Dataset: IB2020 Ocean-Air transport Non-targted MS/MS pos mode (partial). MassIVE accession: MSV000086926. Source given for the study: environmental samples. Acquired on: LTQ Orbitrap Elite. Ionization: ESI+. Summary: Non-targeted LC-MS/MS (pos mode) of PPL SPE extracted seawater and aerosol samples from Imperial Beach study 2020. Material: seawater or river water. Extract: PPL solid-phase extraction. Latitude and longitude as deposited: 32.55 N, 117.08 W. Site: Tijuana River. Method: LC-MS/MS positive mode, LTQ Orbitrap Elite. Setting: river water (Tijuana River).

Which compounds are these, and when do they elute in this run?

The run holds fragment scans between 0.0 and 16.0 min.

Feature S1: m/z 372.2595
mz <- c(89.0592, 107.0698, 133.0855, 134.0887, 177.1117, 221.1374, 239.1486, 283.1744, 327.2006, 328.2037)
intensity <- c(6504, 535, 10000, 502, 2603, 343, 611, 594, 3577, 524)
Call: C16H38NO8+; most likely C16H34O8 as [M+NH4]+. No structure assigned. Class: Organooxygen compounds. Elutes at 2.56 min.
Ranked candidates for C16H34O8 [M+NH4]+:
  CCOCCOCCOCCOCCOCCOCCOCCO (30%)
  other (70%)
Peaks:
  89.0592 = C4H9O2+
  107.0698 = C4H11O3+
  133.0855 = C6H13O3+
  177.1117 = C8H17O4+ (C8H21NO4 lost)
  239.1486 = C10H23O6+ (C6H15NO2 lost)
  283.1744 = C12H27O7+ (C4H11NO lost)
  327.2006 = C14H31O8+ (C2H7N lost)

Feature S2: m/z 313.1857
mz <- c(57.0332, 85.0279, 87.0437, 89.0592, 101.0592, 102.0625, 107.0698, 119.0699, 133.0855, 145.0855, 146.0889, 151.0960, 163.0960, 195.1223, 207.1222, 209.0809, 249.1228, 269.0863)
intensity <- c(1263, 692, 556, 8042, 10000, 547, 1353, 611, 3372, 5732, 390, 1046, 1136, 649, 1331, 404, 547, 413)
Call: C13H29O8+; most likely C13H28O8 as [M+H]+. No structure assigned. Elutes at 2.36 min.
Peaks:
  57.0332 = C3H5O+
  85.0279 = C4H5O2+
  87.0437 = C4H7O2+
  89.0592 = C4H9O2+
  101.0592 = C5H9O2+
  107.0698 = C4H11O3+
  119.0699 = C5H11O3+ (C8H18O5 lost)
  133.0855 = C6H13O3+ (C7H16O5 lost)
  145.0855 = C7H13O3+ (C6H16O5 lost)
  151.0960 = C6H15O4+ (C7H14O4 lost)
  163.0960 = C7H15O4+ (C6H14O4 lost)
  195.1223 = C8H19O5+ (C5H10O3 lost)
  207.1222 = C9H19O5+ (C4H10O3 lost)

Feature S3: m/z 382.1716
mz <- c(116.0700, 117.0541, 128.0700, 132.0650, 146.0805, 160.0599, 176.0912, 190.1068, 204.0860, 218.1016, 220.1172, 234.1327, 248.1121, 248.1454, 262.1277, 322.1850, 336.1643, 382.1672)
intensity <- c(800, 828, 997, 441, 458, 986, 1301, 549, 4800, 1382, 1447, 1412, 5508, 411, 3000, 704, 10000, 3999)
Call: The ion is C15H28NO10+. Class: Carboxylic acids and derivatives. Elutes at 2.09 min.
Peaks:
  116.0700 = C5H10NO2+
  117.0541 = C5H9O3+
  128.0700 = C6H10NO2+
  132.0650 = C5H10NO3+
  146.0805 = C6H12NO3+
  160.0599 = C6H10NO4+
  176.0912 = C7H14NO4+
  190.1068 = C8H16NO4+ (C7H12O6 lost)
  204.0860 = C8H14NO5+ (C7H14O5 lost)
  218.1016 = C9H16NO5+ (C6H12O5 lost)
  220.1172 = C9H18NO5+ (C6H10O5 lost)
  234.1327 = C10H20NO5+ (C5H8O5 lost)
  248.1121 = C10H18NO6+ (C5H10O4 lost)
  262.1277 = C11H20NO6+ (C4H8O4 lost)
  336.1643 = C14H26NO8+ (CH2O2 lost)
  382.1672 = C15H28NO10+ precursor

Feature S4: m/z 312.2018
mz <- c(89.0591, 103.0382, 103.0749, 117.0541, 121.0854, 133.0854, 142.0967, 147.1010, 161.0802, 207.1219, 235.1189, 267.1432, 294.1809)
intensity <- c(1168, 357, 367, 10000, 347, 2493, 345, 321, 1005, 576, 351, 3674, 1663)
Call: C13H30NO7+; most likely C13H26O7 as [M+NH4]+. No structure assigned. Elutes at 3.03 min.
Ranked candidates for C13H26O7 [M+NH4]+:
  CCOCCOCCOCCOCCOCC(=O)OC (8%)
  CCOC(=O)CCOCCOCCOCCOCCO (7%)
  other (85%)
Peaks:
  89.0591 = C4H9O2+
  117.0541 = C5H9O3+ (C8H21NO4 lost)
  133.0854 = C6H13O3+ (C7H17NO4 lost)
  161.0802 = C7H13O4+ (C6H17NO3 lost)
  207.1219 = C9H19O5+ (C4H11NO2 lost)
  267.1432 = C11H23O7+ (C2H7N lost)

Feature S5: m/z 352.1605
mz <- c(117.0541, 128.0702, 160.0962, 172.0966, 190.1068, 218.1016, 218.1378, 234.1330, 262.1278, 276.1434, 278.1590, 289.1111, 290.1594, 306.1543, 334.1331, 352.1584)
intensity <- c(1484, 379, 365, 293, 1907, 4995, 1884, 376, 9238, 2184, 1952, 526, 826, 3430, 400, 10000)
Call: The ion is C14H26NO9+. Class: Carboxylic acids and derivatives. Elutes at 2.45 min.
Peaks:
  117.0541 = C5H9O3+
  128.0702 = C6H10NO2+
  190.1068 = C8H16NO4+ (C6H10O5 lost)
  218.1016 = C9H16NO5+ (C5H10O4 lost)
  218.1378 = C10H20NO4+ (C4H6O5 lost)
  234.1330 = C10H20NO5+ (C4H6O4 lost)
  262.1278 = C11H20NO6+ (C3H6O3 lost)
  276.1434 = C12H22NO6+ (C2H4O3 lost)
  278.1590 = C12H24NO6+ (C2H2O3 lost)
  290.1594 = C13H24NO6+ (CH2O3 lost)
  306.1543 = C13H24NO7+ (CH2O2 lost)
  352.1584 = C14H26NO9+ precursor

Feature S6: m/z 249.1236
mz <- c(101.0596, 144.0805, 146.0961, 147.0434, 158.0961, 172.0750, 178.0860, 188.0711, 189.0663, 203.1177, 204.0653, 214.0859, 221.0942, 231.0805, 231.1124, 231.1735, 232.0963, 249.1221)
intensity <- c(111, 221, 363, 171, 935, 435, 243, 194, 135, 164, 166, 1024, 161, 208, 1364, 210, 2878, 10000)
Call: C13H17N2O3+; most likely C13H16N2O3 as [M+H]+. No structure assigned. Elutes at 2.45 min.
Ranked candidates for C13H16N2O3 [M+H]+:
  2-amino-3-[2-(2-hydroxyethyl)-1H-indol-3-yl]propanoic acid, NC(Cc1c(CCO)[nH]c2ccccc12)C(=O)O (19%)
  NC(CC12OCCC1Nc1ccccc12)C(=O)O (3%)
  NC(CC12CCOC1Nc1ccccc12)C(=O)O (3%)
  other (75%)
Peaks:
  144.0805 = C10H10N+ (C3H7NO3 lost)
  146.0961 = C10H12N+ (C3H5NO3 lost)
  147.0434 = C9H7O2+ (C4H10N2O lost)
  158.0961 = C11H12N+ (C2H5NO3 lost)
  172.0750 = C11H10NO+ (C2H7NO2 lost)
  178.0860 = C10H12NO2+ (C3H5NO lost)
  203.1177 = C12H15N2O+ (CH2O2 lost)
  204.0653 = C11H10NO3+ (C2H7N lost)
  214.0859 = C13H12NO2+ (H2O + NH3 lost)
  231.1124 = C13H15N2O2+ (H2O lost)
  232.0963 = C13H14NO3+ (NH3 lost)
  249.1221 = C13H17N2O3+ precursor

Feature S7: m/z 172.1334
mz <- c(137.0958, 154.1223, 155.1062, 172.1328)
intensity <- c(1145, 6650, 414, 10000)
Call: C9H17NO2, seen as [M+H]+. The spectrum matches gabapentin, NCC1(CC(=O)O)CCCCC1 (MSI level 2). Elutes at 2.43 min.
Peaks:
  137.0958 = C9H13O+ (H2O + NH3 lost)
  154.1223 = C9H16NO+ (H2O lost)
  155.1062 = C9H15O2+ (NH3 lost)
  172.1328 = C9H18NO2+ precursor

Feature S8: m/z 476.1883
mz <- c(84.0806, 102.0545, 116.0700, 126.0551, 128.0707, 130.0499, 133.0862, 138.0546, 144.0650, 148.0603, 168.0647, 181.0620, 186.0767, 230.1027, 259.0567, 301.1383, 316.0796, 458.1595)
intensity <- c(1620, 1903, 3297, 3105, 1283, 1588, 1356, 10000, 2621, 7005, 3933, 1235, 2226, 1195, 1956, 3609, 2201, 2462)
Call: Tentative: (anNAM)-Ae (C19H29N3O11, [M+H]+), CC(=O)NC1C2OCC(O2)C(O)C1OC(C)C(=O)NC(C)C(=O)NC(CCC(=O)O)C(=O)O, or a close isomer. Elutes at 2.28 min.
Peaks:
  84.0806 = C5H10N+
  102.0545 = C4H8NO2+
  116.0700 = C5H10NO2+
  126.0551 = C6H8NO2+
  130.0499 = C5H8NO3+
  138.0546 = C7H8NO2+
  144.0650 = C6H10NO3+
  148.0603 = C5H10NO4+
  168.0647 = C8H10NO3+
  301.1383 = C13H21N2O6+ (C6H9NO5 lost)

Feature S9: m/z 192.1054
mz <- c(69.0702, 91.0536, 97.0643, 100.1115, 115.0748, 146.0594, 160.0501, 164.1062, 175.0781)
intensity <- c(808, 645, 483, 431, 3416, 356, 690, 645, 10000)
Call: The ion is C8H18NO2S+. Elutes at 2.92 min.
Peaks:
  69.0702 = C5H9+ (C3H9NO2S lost)
  91.0536 = C7H7+ (CH11NO2S lost)
  97.0643 = C6H9O+ (C2H9NOS lost)
  100.1115 = C6H14N+ (C2H4O2S lost)
  115.0748 = C6H11O2+ (C2H7NS lost)
  175.0781 = C8H15O2S+ (NH3 lost)

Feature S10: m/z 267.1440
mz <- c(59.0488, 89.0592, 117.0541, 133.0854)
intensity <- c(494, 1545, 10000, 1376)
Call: The ion is C11H23O7+. Class: Carboxylic acids and derivatives. Elutes at 3.02 min.
Peaks:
  59.0488 = C3H7O+
  89.0592 = C4H9O2+ (C7H14O5 lost)
  117.0541 = C5H9O3+ (C6H14O4 lost)
  133.0854 = C6H13O3+ (C5H10O4 lost)

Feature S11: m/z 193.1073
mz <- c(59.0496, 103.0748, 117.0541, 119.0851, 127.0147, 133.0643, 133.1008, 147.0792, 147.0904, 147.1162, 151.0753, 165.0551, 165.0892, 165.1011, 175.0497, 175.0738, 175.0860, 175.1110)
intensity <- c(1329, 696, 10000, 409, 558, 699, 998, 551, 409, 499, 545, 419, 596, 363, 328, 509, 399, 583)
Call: C8H17O5+; most likely C8H16O5 as [M+H]+. No structure assigned. Elutes at 3.05 min.
Ranked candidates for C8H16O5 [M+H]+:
  2-(2-methoxyethoxy)ethyl 2-methoxyacetate, COCCOCCOC(=O)COC (8%)
  2-(2-methoxyethoxy)ethyl 2-hydroxypropanoate, COCCOCCOC(=O)C(C)O (4%)
  other (88%)
Peaks:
  59.0496 = C3H7O+ (C5H10O4 lost)
  103.0748 = C5H11O2+ (C3H6O3 lost)
  117.0541 = C5H9O3+ (C3H8O2 lost)

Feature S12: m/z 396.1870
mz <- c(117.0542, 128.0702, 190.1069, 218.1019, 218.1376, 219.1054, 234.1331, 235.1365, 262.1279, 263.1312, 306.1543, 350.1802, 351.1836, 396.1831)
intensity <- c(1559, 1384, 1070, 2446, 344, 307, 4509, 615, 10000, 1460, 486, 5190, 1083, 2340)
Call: The ion is C16H30NO10+. Class: Carboxylic acids and derivatives. Elutes at 2.83 min.
Peaks:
  117.0542 = C5H9O3+
  128.0702 = C6H10NO2+
  190.1069 = C8H16NO4+
  218.1019 = C9H16NO5+ (C7H14O5 lost)
  234.1331 = C10H20NO5+ (C6H10O5 lost)
  262.1279 = C11H20NO6+ (C5H10O4 lost)
  306.1543 = C13H24NO7+ (C3H6O3 lost)
  350.1802 = C15H28NO8+ (CH2O2 lost)
  396.1831 = C16H30NO10+ precursor
